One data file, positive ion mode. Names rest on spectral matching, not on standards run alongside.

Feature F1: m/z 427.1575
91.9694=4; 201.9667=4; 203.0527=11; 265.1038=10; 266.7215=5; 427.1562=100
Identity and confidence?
The ion is C18H28NaO10+. Estimated probability 0.94. tR 1.4 min.
Possible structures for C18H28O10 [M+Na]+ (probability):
CC(=CC=CCC(C)C(CC(=O)O)OC1OC(CO)C(O)C(O)C1O)C(=O)O (12%)
COc1cc(C(O)C(C)OC2OC(CO)C(O)C(O)C2O)cc(OC)c1OC (4%)
something else (84%)
Fragment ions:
m/z 427.1562 C18H28NaO10+ precursor
m/z 265.1038 C12H18NaO5+
m/z 203.0527 C6H12NaO6+

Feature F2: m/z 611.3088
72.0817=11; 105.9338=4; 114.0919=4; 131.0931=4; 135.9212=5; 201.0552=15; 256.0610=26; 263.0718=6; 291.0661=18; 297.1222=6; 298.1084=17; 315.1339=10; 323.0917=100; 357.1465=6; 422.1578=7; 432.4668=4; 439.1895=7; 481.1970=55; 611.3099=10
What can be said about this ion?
Likely formula C32H42N4O8 ([M+H]+, ion C32H43N4O8+). Estimated probability 0.91. tR 1.4 min.
Possible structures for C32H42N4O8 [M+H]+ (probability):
COc1cc(C2c3cc(O)c(OC)cc3C=C(C(=O)NCCCCNC(C)=O)C2C(=O)NCCCCNC(C)=O)ccc1O (in silico) (22%)
something else (78%)
Fragment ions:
m/z 611.3099 C32H43N4O8+ precursor
m/z 481.1970 C26H29N2O7+
m/z 422.1578 C19H24N3O8+
m/z 357.1465 C19H21N2O5+
m/z 315.1339 C17H19N2O4+
m/z 298.1084 C17H16NO4+
m/z 263.0718 C17H11O3+
m/z 256.0610 C14H10NO4+
m/z 201.0552 C12H9O3+
m/z 131.0931 C4H11N4O+
m/z 114.0919 C6H12NO+
m/z 72.0817 C4H10N+

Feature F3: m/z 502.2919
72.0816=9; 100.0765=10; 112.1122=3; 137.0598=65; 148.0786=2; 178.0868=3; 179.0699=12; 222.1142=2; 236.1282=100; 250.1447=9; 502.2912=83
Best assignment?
The ion is C27H40N3O6+. Likely class: Phenols. Estimated probability 1.00. tR 1.4 min.
Fragment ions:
m/z 502.2912 C27H40N3O6+ precursor
m/z 250.1447 C14H20NO3+
m/z 236.1282 C13H18NO3+
m/z 179.0699 C10H11O3+
m/z 137.0598 C8H9O2+
m/z 100.0765 C5H10NO+
m/z 72.0816 C4H10N+

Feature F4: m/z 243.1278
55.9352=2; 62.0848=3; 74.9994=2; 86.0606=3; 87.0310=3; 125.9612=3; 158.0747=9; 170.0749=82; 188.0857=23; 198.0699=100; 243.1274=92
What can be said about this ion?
Likely formula C10H18N4OS ([M+H]+, ion C10H19N4OS+). Estimated probability 1.00. tR 1.4 min.
Possible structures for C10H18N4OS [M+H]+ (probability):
CCNC(=O)CSc1n[nH]c(C(C)(C)C)n1 (31%)
CN(C)C(=O)CSc1n[nH]c(C(C)(C)C)n1 (25%)
something else (44%)
Fragment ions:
m/z 243.1274 C10H19N4OS+ precursor
m/z 198.0699 C8H12N3OS+ (loss of C2H7N)
m/z 188.0857 C7H14N3OS+ (loss of C3H5N)
m/z 170.0749 C7H12N3S+ (loss of C3H7NO)
m/z 158.0747 C6H12N3S+ (loss of C4H7NO)

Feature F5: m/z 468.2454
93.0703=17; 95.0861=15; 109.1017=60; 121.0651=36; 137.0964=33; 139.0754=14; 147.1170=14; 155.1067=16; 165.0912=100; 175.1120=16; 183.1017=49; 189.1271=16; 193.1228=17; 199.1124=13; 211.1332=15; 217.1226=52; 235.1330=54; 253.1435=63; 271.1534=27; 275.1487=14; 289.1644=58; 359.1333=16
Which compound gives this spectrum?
Likely formula C20H34O11 ([M+NH4]+, ion C20H38NO11+). Estimated probability 0.97. tR 1.5 min.
Possible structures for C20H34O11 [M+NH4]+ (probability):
CC(CC=CCC(C)C(CC(=O)O)OC1OC(CO)C(O)C(O)C1O)C(O)CC(=O)O (36%)
something else (64%)
Fragment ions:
m/z 289.1644 C14H25O6+
m/z 275.1487 C13H23O6+
m/z 271.1534 C14H23O5+
m/z 253.1435 C14H21O4+
m/z 235.1330 C14H19O3+
m/z 217.1226 C14H17O2+
m/z 211.1332 C12H19O3+
m/z 199.1124 C14H15O+
m/z 193.1228 C12H17O2+
m/z 189.1271 C13H17O+
m/z 183.1017 C10H15O3+
m/z 175.1120 C12H15O+
m/z 165.0912 C10H13O2+
m/z 155.1067 C9H15O2+
m/z 147.1170 C11H15+
m/z 139.0754 C8H11O2+
m/z 137.0964 C9H13O+
m/z 121.0651 C8H9O+
m/z 109.1017 C8H13+
m/z 95.0861 C7H11+
m/z 93.0703 C7H9+

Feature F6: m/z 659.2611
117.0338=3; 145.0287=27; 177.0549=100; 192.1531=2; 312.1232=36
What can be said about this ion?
The ion is C36H39N2O10+. Estimated probability 0.94. tR 1.5 min.
Fragment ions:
m/z 312.1232 C18H18NO4+
m/z 177.0549 C10H9O3+
m/z 145.0287 C9H5O2+

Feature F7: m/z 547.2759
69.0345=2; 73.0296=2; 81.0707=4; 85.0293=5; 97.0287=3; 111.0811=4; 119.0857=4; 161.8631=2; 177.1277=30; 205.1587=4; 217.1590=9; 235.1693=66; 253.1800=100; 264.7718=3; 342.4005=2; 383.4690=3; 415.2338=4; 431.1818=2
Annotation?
Likely formula C26H42O12 ([M+H]+, ion C26H43O12+). Estimated probability 0.99. tR 1.5 min.
Possible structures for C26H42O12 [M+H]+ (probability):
CC1=C2CC(C(C)(CO)OC3OC(COC4OCC(O)C(O)C4O)C(O)C(O)C3O)CCC2(C)CCC1=O (in silico) (12%)
CC1=CC(=O)CC(C)C12CCC(C(C)(O)COC1OC(COC3OCC(O)C(O)C3O)C(O)C(O)C1O)C2 (in silico) (4%)
something else (84%)
Fragment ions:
m/z 415.2338 C21H35O8+
m/z 253.1800 C15H25O3+
m/z 235.1693 C15H23O2+
m/z 217.1590 C15H21O+
m/z 205.1587 C14H21O+
m/z 177.1277 C12H17O+
m/z 119.0857 C9H11+
m/z 111.0811 C7H11O+
m/z 85.0293 C4H5O2+

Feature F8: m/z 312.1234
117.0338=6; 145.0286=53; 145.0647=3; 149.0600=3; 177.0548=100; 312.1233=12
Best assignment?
The ion is C18H18NO4+. Estimated probability 1.00. tR 1.5 min.
Fragment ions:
m/z 312.1233 C18H18NO4+ precursor
m/z 177.0548 C10H9O3+
m/z 145.0286 C9H5O2+
m/z 117.0338 C8H5O+

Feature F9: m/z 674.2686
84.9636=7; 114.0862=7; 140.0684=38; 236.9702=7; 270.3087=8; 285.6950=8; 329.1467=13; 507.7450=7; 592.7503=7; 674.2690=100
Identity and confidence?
Unassigned. tR 1.5 min.

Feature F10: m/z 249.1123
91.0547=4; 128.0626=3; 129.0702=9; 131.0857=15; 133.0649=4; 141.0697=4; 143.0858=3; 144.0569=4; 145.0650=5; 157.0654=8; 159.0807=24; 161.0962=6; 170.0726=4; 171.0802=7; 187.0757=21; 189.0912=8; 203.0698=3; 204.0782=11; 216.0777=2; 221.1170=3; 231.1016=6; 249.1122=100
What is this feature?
The ion is C14H17O4+. Estimated probability 1.00. tR 1.5 min.
Fragment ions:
m/z 249.1122 C14H17O4+ precursor
m/z 231.1016 C14H15O3+ (loss of H2O)
m/z 221.1170 C13H17O3+ (loss of CO)
m/z 216.0777 C13H12O3+•
m/z 204.0782 C12H12O3+•
m/z 203.0698 C12H11O3+ (loss of C2H6O)
m/z 189.0912 C12H13O2+ (loss of C2H4O2)
m/z 187.0757 C12H11O2+ (loss of C2H6O2)
m/z 171.0802 C12H11O+ (loss of C2H6O3)
m/z 170.0726 C12H10O+•
m/z 161.0962 C11H13O+ (loss of C3H4O3)
m/z 159.0807 C11H11O+ (loss of C3H6O3)
m/z 157.0654 C11H9O+ (loss of C3H8O3)
m/z 145.0650 C10H9O+
m/z 144.0569 C10H8O+•
m/z 143.0858 C11H11+
m/z 141.0697 C11H9+
m/z 133.0649 C9H9O+
m/z 131.0857 C10H11+
m/z 129.0702 C10H9+
m/z 128.0626 C10H8+•
m/z 91.0547 C7H7+

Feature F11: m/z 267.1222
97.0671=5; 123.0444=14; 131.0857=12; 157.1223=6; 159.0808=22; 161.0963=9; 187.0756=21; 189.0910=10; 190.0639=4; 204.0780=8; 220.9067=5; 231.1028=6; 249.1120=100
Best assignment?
Likely formula C14H18O5 ([M+H]+, ion C14H19O5+). Estimated probability 0.92. tR 1.6 min.
Fragment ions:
m/z 249.1120 C14H17O4+ (loss of H2O)
m/z 231.1028 C14H15O3+ (loss of 2 H2O)
m/z 189.0910 C12H13O2+ (loss of C2H6O3)
m/z 187.0756 C12H11O2+ (loss of C2H8O3)
m/z 161.0963 C11H13O+
m/z 159.0808 C11H11O+
m/z 131.0857 C10H11+
m/z 123.0444 C7H7O2+

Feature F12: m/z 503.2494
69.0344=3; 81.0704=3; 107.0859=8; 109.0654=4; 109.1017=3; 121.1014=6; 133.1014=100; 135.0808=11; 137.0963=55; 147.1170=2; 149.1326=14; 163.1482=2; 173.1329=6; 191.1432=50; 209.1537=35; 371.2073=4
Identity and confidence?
Likely formula C24H38O11 ([M+H]+, ion C24H39O11+). Likely class: Fatty Acyls. Estimated probability 0.99. tR 1.6 min.
Possible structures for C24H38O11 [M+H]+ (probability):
Eriojaposide A, CC1=CC(=O)CC(C)(C)C1C=CC(C)OC1OC(COC2OCC(O)C(O)C2O)C(O)C(O)C1O (27%)
CC1=CC(=O)CC(C)(C)C1C=CC(C)OC1OC(COC2OC(CO)C(O)C2O)C(O)C(O)C1O (10%)
3-Oxo-alpha-ionol 9-[apiosyl-(1->6)-glucoside], CC1=CC(=O)CC(C)(C)C1C=CC(C)OC1OC(COC2OCC(O)(CO)C2O)C(O)C(O)C1O (8%)
something else (55%)
Fragment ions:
m/z 209.1537 C13H21O2+
m/z 191.1432 C13H19O+
m/z 173.1329 C13H17+
m/z 149.1326 C11H17+
m/z 137.0963 C9H13O+
m/z 135.0808 C9H11O+
m/z 133.1014 C10H13+
m/z 121.1014 C9H13+
m/z 107.0859 C8H11+

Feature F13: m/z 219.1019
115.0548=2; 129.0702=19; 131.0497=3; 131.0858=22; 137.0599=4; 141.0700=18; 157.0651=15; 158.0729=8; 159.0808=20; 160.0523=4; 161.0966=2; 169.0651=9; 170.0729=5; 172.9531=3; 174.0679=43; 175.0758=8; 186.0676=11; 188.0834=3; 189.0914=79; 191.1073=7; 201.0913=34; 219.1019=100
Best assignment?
The ion is C13H15O3+. Estimated probability 1.00. tR 1.6 min.
Fragment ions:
m/z 219.1019 C13H15O3+ precursor
m/z 201.0913 C13H13O2+ (loss of H2O)
m/z 191.1073 C12H15O2+ (loss of CO)
m/z 189.0914 C12H13O2+ (loss of CH2O)
m/z 186.0676 C12H10O2+•
m/z 175.0758 C11H11O2+ (loss of C2H4O)
m/z 174.0679 C11H10O2+•
m/z 169.0651 C12H9O+ (loss of CH6O2)
m/z 159.0808 C11H11O+ (loss of C2H4O2)
m/z 157.0651 C11H9O+ (loss of C2H6O2)
m/z 141.0700 C11H9+ (loss of C2H6O3)
m/z 137.0599 C8H9O2+ (loss of C5H6O)
m/z 131.0858 C10H11+ (loss of C3H4O3)
m/z 129.0702 C10H9+ (loss of C3H6O3)

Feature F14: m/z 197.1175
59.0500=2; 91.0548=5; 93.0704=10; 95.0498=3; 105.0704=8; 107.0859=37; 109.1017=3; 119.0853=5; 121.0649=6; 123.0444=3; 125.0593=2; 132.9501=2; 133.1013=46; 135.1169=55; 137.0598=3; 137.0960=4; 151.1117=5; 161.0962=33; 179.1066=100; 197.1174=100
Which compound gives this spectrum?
Level 2: Loliolide | C11H16O3 | [M+H]+ | C1(O)CC(C)(C)C2=CC(=O)OC2(C)C1 Isomers are not excluded. Belongs to Organoheterocyclic compounds > Benzofurans. tR 1.6 min.
Fragment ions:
m/z 197.1174 C11H17O3+ precursor
m/z 179.1066 C11H15O2+ (loss of H2O)
m/z 161.0962 C11H13O+ (loss of 2 H2O)
m/z 151.1117 C10H15O+ (loss of CH2O2)
m/z 137.0960 C9H13O+ (loss of C2H4O2)
m/z 137.0598 C8H9O2+ (loss of C3H8O)
m/z 135.1169 C10H15+ (loss of CH2O3)
m/z 133.1013 C10H13+ (loss of CH2O2 + H2O)
m/z 123.0444 C7H7O2+ (loss of C4H10O)
m/z 121.0649 C8H9O+ (loss of C3H8O2)
m/z 119.0853 C9H11+ (loss of C2H6O3)
m/z 109.1017 C8H13+ (loss of C3H4O3)
m/z 107.0859 C8H11+ (loss of C3H6O3)
m/z 105.0704 C8H9+ (loss of C3H8O3)
m/z 95.0498 C6H7O+
m/z 93.0704 C7H9+
m/z 91.0548 C7H7+

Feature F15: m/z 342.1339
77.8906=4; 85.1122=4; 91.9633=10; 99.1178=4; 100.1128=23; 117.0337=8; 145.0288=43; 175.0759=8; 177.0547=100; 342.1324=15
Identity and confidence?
The ion is C19H20NO5+. Estimated probability 1.00. tR 1.6 min.
Fragment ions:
m/z 342.1324 C19H20NO5+ precursor
m/z 177.0547 C10H9O3+
m/z 175.0759 C11H11O2+
m/z 145.0288 C9H5O2+
m/z 117.0337 C8H5O+

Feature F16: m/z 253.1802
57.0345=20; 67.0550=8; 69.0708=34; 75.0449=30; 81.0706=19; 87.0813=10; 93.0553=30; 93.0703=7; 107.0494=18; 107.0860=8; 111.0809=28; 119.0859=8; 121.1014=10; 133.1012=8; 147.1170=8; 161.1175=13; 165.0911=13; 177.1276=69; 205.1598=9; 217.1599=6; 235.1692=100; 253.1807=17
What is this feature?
Likely formula C15H24O3 ([M+H]+, ion C15H25O3+). Estimated probability 0.76. tR 1.6 min.
Fragment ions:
m/z 253.1807 C15H25O3+ precursor
m/z 235.1692 C15H23O2+ (loss of H2O)
m/z 217.1599 C15H21O+ (loss of 2 H2O)
m/z 205.1598 C14H21O+ (loss of CH4O2)
m/z 177.1276 C12H17O+ (loss of C3H8O2)
m/z 165.0911 C10H13O2+ (loss of C5H12O)
m/z 161.1175 C8H17O3+ (loss of C7H8)
m/z 147.1170 C11H15+
m/z 133.1012 C10H13+
m/z 121.1014 C9H13+
m/z 119.0859 C9H11+
m/z 111.0809 C7H11O+
m/z 107.0860 C8H11+
m/z 107.0494 C7H7O+
m/z 93.0703 C7H9+
m/z 93.0553 C3H9O3+
m/z 87.0813 C5H11O+
m/z 81.0706 C6H9+
m/z 75.0449 C3H7O2+
m/z 69.0708 C5H9+
m/z 67.0550 C5H7+
m/z 57.0345 C3H5O+

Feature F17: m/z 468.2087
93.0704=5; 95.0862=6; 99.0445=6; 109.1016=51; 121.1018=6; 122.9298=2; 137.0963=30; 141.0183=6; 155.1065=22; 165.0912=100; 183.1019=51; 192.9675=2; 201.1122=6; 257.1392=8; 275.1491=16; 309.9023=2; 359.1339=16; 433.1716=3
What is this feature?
Likely formula C19H30O12 ([M+NH4]+, ion C19H34NO12+). Estimated probability 1.00. tR 1.6 min.
Fragment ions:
m/z 359.1339 C16H23O9+
m/z 275.1491 C13H23O6+
m/z 257.1392 C13H21O5+
m/z 201.1122 C10H17O4+
m/z 183.1019 C10H15O3+
m/z 165.0912 C10H13O2+
m/z 155.1065 C9H15O2+
m/z 141.0183 C6H5O4+
m/z 137.0963 C9H13O+
m/z 121.1018 C9H13+
m/z 109.1016 C8H13+
m/z 99.0445 C5H7O2+
m/z 95.0862 C7H11+
m/z 93.0704 C7H9+

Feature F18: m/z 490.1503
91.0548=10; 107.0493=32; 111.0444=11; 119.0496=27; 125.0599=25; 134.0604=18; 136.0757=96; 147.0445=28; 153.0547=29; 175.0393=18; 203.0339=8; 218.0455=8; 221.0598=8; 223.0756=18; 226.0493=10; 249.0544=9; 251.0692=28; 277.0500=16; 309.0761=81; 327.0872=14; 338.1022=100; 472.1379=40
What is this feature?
The ion is C27H24NO8+. Estimated probability 0.91. tR 1.6 min.
Fragment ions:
m/z 472.1379 C27H22NO7+ (loss of H2O)
m/z 338.1022 C19H16NO5+
m/z 327.0872 C18H15O6+
m/z 309.0761 C18H13O5+
m/z 277.0500 C17H9O4+
m/z 249.0544 C16H9O3+
m/z 226.0493 C13H8NO3+
m/z 223.0756 C15H11O2+
m/z 221.0598 C15H9O2+
m/z 218.0455 C11H8NO4+
m/z 203.0339 C11H7O4+
m/z 175.0393 C10H7O3+
m/z 153.0547 C8H9O3+
m/z 147.0445 C9H7O2+
m/z 136.0757 C8H10NO+
m/z 134.0604 C8H8NO+
m/z 125.0599 C7H9O2+
m/z 119.0496 C8H7O+
m/z 111.0444 C6H7O2+
m/z 107.0493 C7H7O+
m/z 91.0548 C7H7+

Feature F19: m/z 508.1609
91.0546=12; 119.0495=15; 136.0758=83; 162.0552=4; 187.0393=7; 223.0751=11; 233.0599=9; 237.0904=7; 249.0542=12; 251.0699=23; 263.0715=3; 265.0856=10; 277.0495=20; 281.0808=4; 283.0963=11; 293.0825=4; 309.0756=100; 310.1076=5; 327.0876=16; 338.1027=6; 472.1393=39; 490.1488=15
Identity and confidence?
Likely formula C27H25NO9 ([M+H]+, ion C27H26NO9+). Estimated probability 0.91. tR 1.6 min.
Fragment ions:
m/z 490.1488 C27H24NO8+ (loss of H2O)
m/z 472.1393 C27H22NO7+ (loss of 2 H2O)
m/z 338.1027 C19H16NO5+
m/z 327.0876 C18H15O6+
m/z 310.1076 C18H16NO4+
m/z 309.0756 C18H13O5+
m/z 293.0825 C18H13O4+
m/z 283.0963 C17H15O4+
m/z 281.0808 C17H13O4+
m/z 277.0495 C17H9O4+
m/z 265.0856 C17H13O3+
m/z 251.0699 C16H11O3+
m/z 249.0542 C16H9O3+
m/z 237.0904 C16H13O2+
m/z 233.0599 C16H9O2+
m/z 223.0751 C15H11O2+
m/z 187.0393 C11H7O3+
m/z 136.0758 C8H10NO+
m/z 119.0495 C8H7O+
m/z 91.0546 C7H7+

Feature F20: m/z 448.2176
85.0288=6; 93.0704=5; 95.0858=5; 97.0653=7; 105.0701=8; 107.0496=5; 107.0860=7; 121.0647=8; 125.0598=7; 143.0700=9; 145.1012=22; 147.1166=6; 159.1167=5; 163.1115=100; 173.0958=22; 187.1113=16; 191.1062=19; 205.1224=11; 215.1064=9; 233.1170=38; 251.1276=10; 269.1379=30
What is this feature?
Likely formula C20H30O10 ([M+NH4]+, ion C20H34NO10+). Estimated probability 0.98. tR 1.7 min.
Possible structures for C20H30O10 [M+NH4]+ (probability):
CC(C=CC(=O)O)=CC=CCC(OC1OC(CO)C(O)C(O)C1O)C(C)CC(=O)O (41%)
something else (59%)
Fragment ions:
m/z 269.1379 C14H21O5+
m/z 251.1276 C14H19O4+
m/z 233.1170 C14H17O3+
m/z 215.1064 C14H15O2+
m/z 205.1224 C13H17O2+
m/z 191.1062 C12H15O2+
m/z 187.1113 C13H15O+
m/z 173.0958 C12H13O+
m/z 163.1115 C11H15O+
m/z 159.1167 C12H15+
m/z 147.1166 C11H15+
m/z 145.1012 C11H13+
m/z 143.0700 C7H11O3+
m/z 125.0598 C7H9O2+
m/z 121.0647 C8H9O+
m/z 107.0860 C8H11+
m/z 107.0496 C7H7O+
m/z 105.0701 C8H9+
m/z 97.0653 C6H9O+
m/z 95.0858 C7H11+
m/z 93.0704 C7H9+
m/z 85.0288 C4H5O2+

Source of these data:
Sample origin: Solanum tuberosum
MS platform: Orbitrap
Extract: methanol with 1% acetic acid
Material: tuber skin (periderm)
Tags: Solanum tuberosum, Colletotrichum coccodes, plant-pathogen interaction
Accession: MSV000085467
